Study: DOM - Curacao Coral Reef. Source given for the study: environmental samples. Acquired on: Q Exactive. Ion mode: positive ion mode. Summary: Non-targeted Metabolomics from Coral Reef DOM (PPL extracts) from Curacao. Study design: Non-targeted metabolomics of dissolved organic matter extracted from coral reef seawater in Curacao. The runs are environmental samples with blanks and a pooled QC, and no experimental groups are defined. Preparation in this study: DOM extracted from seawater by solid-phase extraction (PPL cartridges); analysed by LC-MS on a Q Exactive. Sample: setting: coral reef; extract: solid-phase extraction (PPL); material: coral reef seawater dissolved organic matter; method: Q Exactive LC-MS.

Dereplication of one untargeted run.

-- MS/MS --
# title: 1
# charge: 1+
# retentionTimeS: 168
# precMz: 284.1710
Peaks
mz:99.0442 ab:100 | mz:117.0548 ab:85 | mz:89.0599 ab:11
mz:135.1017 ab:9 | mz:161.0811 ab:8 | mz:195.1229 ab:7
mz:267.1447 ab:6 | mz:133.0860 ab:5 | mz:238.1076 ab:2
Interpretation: Ion C11H26NO7+, likely [M+NH4]+ of C11H22O7; structure open. Confidence 0.95.
Possible structures for C11H22O7 [M+NH4]+ (probability): O=C(O)CCOCCOCCOCCOCCO (in silico): 10%; O=C(CCOCCOCCOCCO)OCCO (in silico): 5%; none of these: 85%

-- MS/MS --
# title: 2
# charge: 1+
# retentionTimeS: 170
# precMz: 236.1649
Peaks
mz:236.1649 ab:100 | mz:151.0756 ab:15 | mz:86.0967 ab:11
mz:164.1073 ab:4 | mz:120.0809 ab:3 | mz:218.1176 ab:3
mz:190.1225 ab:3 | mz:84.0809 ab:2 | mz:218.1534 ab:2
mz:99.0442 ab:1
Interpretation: Ion C14H22NO2+, likely [M+H]+ of C14H21NO2; structure open. Confidence 0.81.

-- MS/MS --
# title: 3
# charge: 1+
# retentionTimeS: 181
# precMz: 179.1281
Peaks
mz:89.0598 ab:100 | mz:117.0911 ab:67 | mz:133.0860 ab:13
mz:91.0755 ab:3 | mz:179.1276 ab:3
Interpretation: Composition C8H19O4+; not identified further. Likely class: Organooxygen compounds. Confidence 1.00.

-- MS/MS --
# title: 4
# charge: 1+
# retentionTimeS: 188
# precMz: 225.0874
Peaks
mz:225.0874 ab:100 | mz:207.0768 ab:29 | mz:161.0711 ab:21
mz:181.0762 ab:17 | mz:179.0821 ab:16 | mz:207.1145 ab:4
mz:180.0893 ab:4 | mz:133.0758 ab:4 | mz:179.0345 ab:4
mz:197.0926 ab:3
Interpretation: Ion C10H13N2O4+, likely [M+H]+ of C10H12N2O4; structure open. Confidence 0.93.

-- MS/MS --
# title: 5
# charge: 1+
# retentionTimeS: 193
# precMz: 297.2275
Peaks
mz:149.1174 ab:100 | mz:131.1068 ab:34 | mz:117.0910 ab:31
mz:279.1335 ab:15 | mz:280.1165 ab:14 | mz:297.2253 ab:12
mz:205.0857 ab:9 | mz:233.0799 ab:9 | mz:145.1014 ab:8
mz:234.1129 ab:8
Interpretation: Composition C14H33O6+; not identified further. Confidence 0.98.

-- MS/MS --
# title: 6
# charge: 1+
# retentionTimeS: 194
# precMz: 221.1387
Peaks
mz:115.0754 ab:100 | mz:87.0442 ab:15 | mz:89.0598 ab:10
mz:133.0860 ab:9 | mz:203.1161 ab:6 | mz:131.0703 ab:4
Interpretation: Ion C10H21O5+, likely [M+H]+ of C10H20O5; structure open. Likely class: Organooxygen compounds. Confidence 0.92.
Possible structures for C10H20O5 [M+H]+ (probability): 4-[2-[2-(2-hydroxyethoxy)ethoxy]ethoxy]butan-2-one, CC(=O)CCOCCOCCOCCO: 46%; 2-[2-[2-(2-ethenoxyethoxy)ethoxy]ethoxy]ethanol, C=COCCOCCOCCOCCO: 9%; none of these: 45%

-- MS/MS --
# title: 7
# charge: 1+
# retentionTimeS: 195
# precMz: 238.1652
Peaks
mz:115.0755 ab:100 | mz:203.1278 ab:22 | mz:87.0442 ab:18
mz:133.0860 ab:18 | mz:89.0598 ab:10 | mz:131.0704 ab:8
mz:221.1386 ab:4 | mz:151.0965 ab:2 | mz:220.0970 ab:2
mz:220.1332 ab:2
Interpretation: Composition C10H24NO5+; not identified further. Likely class: Organooxygen compounds. Confidence 1.00.

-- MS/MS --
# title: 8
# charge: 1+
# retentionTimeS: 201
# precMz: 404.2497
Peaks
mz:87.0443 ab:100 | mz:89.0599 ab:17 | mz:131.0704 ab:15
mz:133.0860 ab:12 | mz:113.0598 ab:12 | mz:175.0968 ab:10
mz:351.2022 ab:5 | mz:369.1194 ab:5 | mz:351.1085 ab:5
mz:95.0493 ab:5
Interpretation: Composition C16H38NO10+; not identified further. Another ion of the same compound would help confirm this. Confidence 0.90.

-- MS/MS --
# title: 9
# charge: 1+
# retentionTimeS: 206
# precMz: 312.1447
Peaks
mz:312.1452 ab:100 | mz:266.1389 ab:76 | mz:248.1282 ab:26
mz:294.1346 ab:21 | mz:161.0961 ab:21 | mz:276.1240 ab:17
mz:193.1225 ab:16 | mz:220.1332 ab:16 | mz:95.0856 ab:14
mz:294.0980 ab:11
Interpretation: Ion C15H22NO6+, likely [M+H]+ of C15H21NO6; structure open. Confidence 0.98.
Possible structures for C15H21NO6 [M+H]+ (probability): Domoic acid, CC(=CC=CC(C)C(=O)O)C1CNC(C(=O)O)C1CC(=O)O: 11%; none of these: 89%

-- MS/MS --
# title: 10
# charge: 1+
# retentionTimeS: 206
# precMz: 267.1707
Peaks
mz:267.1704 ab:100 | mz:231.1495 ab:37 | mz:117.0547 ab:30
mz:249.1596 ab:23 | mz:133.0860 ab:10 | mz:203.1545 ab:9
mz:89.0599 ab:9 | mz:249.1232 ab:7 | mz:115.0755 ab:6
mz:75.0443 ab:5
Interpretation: Composition C14H23N2O3+; not identified further. Confidence 1.00.

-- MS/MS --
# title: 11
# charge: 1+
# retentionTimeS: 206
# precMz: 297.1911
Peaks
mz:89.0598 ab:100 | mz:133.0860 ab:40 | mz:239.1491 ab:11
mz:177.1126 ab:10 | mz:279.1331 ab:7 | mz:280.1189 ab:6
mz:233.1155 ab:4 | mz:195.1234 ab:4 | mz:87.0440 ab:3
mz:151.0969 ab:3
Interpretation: Ion C13H29O7+, likely [M+H]+ of C13H28O7; structure open. Likely class: Organooxygen compounds. Confidence 0.99.

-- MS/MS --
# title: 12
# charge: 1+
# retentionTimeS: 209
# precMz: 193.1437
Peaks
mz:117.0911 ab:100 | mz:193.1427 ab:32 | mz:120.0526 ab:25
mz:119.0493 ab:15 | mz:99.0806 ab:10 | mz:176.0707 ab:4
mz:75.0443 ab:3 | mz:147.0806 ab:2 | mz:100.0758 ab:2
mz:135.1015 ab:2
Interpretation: Ion C9H21O4+, likely [M+H]+ of C9H20O4; structure open. Likely class: Organooxygen compounds. Confidence 0.97.
Possible structures for C9H20O4 [M+H]+ (probability): 3-[3-(3-hydroxypropoxy)propoxy]propan-1-ol, OCCCOCCCOCCCO: 6%; 1-[2-(2-hydroxypropoxy)propoxy]propan-2-ol, CC(O)COCC(C)OCC(C)O: 6%; 2-[2-(2-hydroxypropoxy)propoxy]propan-1-ol, CC(O)COC(C)COC(C)CO: 4%; 2-[1-(2-hydroxypropoxy)propan-2-yloxy]propan-1-ol, CC(O)COCC(C)OC(C)CO: 4%; none of these: 80%

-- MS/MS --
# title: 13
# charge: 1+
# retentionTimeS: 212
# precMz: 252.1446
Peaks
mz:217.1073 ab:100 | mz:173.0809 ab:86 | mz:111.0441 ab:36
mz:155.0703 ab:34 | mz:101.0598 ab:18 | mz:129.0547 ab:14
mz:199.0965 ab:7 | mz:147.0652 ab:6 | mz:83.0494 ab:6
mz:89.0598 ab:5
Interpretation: Composition C10H22NO6+; not identified further. Confidence 1.00.

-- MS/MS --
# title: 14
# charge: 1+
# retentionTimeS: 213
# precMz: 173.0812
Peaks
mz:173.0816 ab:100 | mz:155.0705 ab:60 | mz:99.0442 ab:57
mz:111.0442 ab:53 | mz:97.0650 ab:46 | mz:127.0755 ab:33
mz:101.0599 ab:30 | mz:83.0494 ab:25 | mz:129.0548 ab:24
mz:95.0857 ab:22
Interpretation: Composition C8H13O4+; not identified further. Possibly formed in the source. Confidence 1.00. Possibly an in-source product of 13.

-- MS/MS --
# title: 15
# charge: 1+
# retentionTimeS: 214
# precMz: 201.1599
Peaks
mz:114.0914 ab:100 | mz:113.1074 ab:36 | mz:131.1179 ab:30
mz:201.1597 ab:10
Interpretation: Ion C10H21N2O2+, likely [M+H]+ of C10H20N2O2; structure open. Confidence 0.98.

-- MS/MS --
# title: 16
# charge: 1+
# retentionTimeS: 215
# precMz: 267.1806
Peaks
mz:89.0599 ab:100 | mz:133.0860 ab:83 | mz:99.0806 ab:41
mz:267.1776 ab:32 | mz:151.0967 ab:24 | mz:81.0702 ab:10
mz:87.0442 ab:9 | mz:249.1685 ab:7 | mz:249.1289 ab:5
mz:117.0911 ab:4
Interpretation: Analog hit: Tetraethyleneglycol monobutyl ether | CCCCOCCOCCOCCOCCO | [M+H]+ | delta +15.9949 | +O. (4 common, 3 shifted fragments) Ion C12H27O6+, neutral C12H26O6. The link is tentative.

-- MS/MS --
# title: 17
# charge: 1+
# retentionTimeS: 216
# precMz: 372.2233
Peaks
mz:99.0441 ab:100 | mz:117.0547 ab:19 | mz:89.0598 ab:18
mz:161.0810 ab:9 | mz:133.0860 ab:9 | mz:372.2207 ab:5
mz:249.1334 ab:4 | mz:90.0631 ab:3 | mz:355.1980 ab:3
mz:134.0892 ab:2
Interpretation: Ion C15H34NO9+, likely [M+NH4]+ of C15H30O9; structure open. Confidence 0.99.
Possible structures for C15H30O9 [M+NH4]+ (probability): O=C(O)CCOCCOCCOCCOCCOCCOCCO: 30%; none of these: 70%

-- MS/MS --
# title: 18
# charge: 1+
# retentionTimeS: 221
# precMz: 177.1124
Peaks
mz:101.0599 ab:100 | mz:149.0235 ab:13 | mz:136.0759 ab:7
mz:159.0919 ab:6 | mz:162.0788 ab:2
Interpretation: Ion C8H17O4+, likely [M+H]+ of C8H16O4; structure open. Confidence 0.92.

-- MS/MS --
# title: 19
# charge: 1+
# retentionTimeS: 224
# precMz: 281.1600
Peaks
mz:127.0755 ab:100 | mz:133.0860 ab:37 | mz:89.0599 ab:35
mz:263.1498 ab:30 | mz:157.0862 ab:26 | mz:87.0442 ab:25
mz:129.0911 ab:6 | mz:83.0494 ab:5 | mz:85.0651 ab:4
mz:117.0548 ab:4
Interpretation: Ion C12H25O7+, likely [M+H]+ of C12H24O7; structure open. Confidence 0.99.

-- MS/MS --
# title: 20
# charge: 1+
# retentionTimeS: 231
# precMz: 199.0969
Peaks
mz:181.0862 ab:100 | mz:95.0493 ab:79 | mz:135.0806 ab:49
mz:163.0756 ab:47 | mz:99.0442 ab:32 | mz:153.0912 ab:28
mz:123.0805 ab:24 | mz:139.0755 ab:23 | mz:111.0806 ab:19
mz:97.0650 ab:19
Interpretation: Composition C10H15O4+; not identified further. Confidence 1.00.

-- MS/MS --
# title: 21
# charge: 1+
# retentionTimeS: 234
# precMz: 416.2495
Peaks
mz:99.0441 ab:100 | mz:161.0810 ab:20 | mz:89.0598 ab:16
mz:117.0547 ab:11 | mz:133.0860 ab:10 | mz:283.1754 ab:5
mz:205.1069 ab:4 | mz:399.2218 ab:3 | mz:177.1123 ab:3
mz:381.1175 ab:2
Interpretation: Ion C17H38NO10+, likely [M+NH4]+ of C17H34O10; structure open. Likely class: Carboxylic acids and derivatives. Confidence 0.91.
Possible structures for C17H34O10 [M+NH4]+ (probability): O=C(O)CCOCCOCCOCCOCCOCCOCCOCCO: 26%; O=C(CCOCCOCCOCCOCCOCCOCCO)OCCO (in silico): 5%; O=C(CCOCCOCCOCCOCCO)OCCOCCOCCO (in silico): 3%; none of these: 66%

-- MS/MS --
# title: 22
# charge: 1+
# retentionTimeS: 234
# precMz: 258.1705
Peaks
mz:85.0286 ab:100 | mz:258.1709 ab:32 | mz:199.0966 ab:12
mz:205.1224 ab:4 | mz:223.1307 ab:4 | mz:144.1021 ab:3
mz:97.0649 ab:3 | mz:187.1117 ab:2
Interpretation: Level 3: CAR 6:1 | C13H23NO4 | [M+H]+. Double-bond position and branching are not determined.

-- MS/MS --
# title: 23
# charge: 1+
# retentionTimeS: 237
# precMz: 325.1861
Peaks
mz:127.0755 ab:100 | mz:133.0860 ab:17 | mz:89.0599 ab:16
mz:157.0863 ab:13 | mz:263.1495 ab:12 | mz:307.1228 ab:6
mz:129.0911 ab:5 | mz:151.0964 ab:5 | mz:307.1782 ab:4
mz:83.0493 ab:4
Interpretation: Ion C14H29O8+, likely [M+H]+ of C14H28O8; structure open. Confidence 0.96.

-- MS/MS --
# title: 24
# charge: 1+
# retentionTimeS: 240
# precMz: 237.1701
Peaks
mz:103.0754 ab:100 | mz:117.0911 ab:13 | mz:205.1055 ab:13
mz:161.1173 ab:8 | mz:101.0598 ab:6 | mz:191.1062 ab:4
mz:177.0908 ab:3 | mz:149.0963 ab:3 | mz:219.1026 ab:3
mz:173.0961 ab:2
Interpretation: Ion C11H25O5+, likely [M+H]+ of C11H24O5; structure open. Likely class: Organooxygen compounds. Confidence 0.99.

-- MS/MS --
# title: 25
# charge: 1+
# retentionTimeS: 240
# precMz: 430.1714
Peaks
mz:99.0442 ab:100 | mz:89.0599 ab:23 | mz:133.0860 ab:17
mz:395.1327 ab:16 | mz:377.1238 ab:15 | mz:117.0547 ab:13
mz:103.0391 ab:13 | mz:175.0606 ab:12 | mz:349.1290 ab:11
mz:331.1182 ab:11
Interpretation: Ion C19H28NO10+, likely [M+NH4]+ of C19H24O10; structure open. Confidence 0.94.

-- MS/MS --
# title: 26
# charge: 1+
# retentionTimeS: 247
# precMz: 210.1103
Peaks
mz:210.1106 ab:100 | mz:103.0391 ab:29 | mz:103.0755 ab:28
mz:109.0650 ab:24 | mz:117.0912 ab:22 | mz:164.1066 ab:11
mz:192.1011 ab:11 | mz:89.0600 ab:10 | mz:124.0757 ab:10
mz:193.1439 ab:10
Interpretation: Ion C9H17NNaO3+, likely [M+Na]+ of C9H17NO3; structure open. Likely class: Fatty Acyls. Another ion of the same compound would help confirm this. Confidence 0.90.

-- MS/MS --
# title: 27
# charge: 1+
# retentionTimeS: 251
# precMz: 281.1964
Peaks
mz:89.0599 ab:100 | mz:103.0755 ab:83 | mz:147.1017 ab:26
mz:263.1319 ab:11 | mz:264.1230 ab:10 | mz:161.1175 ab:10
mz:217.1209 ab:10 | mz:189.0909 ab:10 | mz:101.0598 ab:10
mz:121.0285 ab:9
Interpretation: Ion C13H29O6+, likely [M+H]+ of C13H28O6; structure open. Likely class: Organooxygen compounds. Confidence 0.97.

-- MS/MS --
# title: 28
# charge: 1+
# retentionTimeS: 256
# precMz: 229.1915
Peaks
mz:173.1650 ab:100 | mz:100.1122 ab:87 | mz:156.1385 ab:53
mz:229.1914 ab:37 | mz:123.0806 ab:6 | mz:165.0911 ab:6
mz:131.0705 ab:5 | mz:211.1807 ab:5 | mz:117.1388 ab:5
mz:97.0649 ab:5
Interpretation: Composition C12H25N2O2+; not identified further. Likely class: Carboxylic acids and derivatives. Confidence 1.00.

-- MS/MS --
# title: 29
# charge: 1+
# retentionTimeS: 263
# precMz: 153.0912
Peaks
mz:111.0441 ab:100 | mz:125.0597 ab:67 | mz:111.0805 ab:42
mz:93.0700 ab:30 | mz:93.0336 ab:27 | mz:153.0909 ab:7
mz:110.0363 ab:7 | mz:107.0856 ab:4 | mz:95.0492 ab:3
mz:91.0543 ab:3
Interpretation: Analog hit: 2-Methyl-5-(prop-1-en-2-yl)cyclohex-3-enone | C=C(C)C1C=CC(C)C(=O)C1 | [M+H]+ | delta +1.9793 | +O -CH2. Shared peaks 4, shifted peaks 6. Ion C9H13O2+, neutral C9H12O2. Treat the relationship as a lead only.

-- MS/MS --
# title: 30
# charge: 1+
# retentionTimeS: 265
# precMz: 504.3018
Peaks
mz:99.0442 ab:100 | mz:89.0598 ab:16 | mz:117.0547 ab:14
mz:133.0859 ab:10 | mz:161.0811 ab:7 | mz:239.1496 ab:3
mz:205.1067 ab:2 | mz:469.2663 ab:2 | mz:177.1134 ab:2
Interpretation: Ion C21H46NO12+, likely [M+NH4]+ of C21H42O12; structure open. Likely class: Carboxylic acids and derivatives. Confidence 0.94.
Possible structures for C21H42O12 [M+NH4]+ (probability): O=C(O)CCOCCOCCOCCOCCOCCOCCOCCOCCOCCO: 26%; O=C(CCOCCOCCOCCOCCOCCOCCOCCOCCO)OCCO (in silico): 7%; none of these: 67%

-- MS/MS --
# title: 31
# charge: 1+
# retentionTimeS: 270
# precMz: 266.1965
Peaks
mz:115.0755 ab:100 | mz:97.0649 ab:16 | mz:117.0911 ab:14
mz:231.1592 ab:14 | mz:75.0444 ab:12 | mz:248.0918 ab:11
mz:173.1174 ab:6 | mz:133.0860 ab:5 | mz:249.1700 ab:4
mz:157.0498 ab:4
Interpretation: Ion C12H28NO5+, likely [M+NH4]+ of C12H24O5; structure open. Confidence 0.99.

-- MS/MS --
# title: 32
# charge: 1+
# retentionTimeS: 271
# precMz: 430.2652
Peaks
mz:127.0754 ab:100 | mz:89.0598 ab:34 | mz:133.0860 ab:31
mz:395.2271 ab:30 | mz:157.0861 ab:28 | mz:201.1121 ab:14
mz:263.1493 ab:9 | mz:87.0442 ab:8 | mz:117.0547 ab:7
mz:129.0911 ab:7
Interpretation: Ion C18H40NO10+, likely [M+NH4]+ of C18H36O10; structure open. Confidence 0.97.

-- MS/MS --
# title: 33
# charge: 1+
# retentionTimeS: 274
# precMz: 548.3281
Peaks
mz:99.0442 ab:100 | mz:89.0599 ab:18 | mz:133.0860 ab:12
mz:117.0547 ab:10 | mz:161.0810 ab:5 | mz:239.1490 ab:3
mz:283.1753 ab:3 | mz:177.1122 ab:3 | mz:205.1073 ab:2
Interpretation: Ion C23H50NO13+, likely [M+NH4]+ of C23H46O13; structure open. Confidence 0.96.
Possible structures for C23H46O13 [M+NH4]+ (probability): O=C(O)CCOCCOCCOCCOCCOCCOCCOCCOCCOCCOCCO: 13%; O=C(CCOCCOCCOCCOCCOCCOCCOCCOCCOCCO)OCCO (in silico): 8%; none of these: 79%

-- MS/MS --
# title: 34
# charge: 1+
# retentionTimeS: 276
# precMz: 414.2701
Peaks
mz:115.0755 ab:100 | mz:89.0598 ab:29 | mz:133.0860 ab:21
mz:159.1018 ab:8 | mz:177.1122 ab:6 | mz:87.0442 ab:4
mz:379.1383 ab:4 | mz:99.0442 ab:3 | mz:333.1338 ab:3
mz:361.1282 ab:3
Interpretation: Ion C18H40NO9+, likely [M+NH4]+ of C18H36O9; structure open. Confidence 0.97.
Possible structures for C18H36O9 [M+NH4]+ (probability): C=COCCOCCOCCOCCOCCOCCOCCOCCO: 17%; CCCC(=O)OCCOCCOCCOCCOCCOCCOCCO: 8%; CC(=O)CCOCCOCCOCCOCCOCCOCCOCCO (in silico): 4%; none of these: 71%

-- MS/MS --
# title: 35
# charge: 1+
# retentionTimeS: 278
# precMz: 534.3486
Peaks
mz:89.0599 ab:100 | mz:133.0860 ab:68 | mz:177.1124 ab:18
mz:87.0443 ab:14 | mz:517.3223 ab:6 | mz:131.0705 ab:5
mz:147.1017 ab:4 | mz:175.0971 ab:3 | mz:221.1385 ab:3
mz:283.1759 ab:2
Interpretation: Ion C23H52NO12+, likely [M+NH4]+ of C23H48O12; structure open. Likely class: Organooxygen compounds. Confidence 0.99.
Possible structures for C23H48O12 [M+NH4]+ (probability): CC(O)COCCOCCOCCOCCOCCOCCOCCOCCOCCOCCO: 30%; COCCOCCOCCOCCOCCOCCOCCOCCOCCOCCOCCO: 28%; OCCCOCCOCCOCCOCCOCCOCCOCCOCCOCCOCCO: 12%; CC(CO)OCCOCCOCCOCCOCCOCCOCCOCCOCCOCCO (in silico): 3%; none of these: 27%

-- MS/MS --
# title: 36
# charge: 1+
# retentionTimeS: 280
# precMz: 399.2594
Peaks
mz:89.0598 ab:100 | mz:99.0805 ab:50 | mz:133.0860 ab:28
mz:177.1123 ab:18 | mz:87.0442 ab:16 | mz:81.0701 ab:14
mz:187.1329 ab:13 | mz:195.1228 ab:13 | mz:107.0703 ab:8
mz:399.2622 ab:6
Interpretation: Composition C18H39O9+; not identified further. Confidence 0.97.

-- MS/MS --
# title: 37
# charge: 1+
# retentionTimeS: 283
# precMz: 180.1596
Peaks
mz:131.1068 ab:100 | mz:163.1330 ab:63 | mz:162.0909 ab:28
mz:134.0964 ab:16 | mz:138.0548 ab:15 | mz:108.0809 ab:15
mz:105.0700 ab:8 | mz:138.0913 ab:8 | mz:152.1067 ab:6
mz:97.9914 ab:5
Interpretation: Composition C8H22NO3+; not identified further. Another ion of the same compound would help confirm this. Confidence 0.97.

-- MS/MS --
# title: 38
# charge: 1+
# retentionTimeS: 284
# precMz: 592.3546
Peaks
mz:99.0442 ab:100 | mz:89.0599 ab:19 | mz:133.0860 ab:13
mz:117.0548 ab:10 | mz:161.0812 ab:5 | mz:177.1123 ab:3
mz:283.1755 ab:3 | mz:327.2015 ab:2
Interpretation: Ion C25H54NO14+, likely [M+NH4]+ of C25H50O14; structure open. Likely class: Carboxylic acids and derivatives. Confidence 0.98.
Possible structures for C25H50O14 [M+NH4]+ (probability): O=C(O)CCOCCOCCOCCOCCOCCOCCOCCOCCOCCOCCOCCO: 9%; COC(=O)COCCOCCOCCOCCOCCOCCOCCOCCOCCOCCOCCO: 4%; O=C(CCOCCOCCOCCOCCOCCOCCO)OCCOCCOCCOCCOCCO (in silico): 3%; none of these: 84%
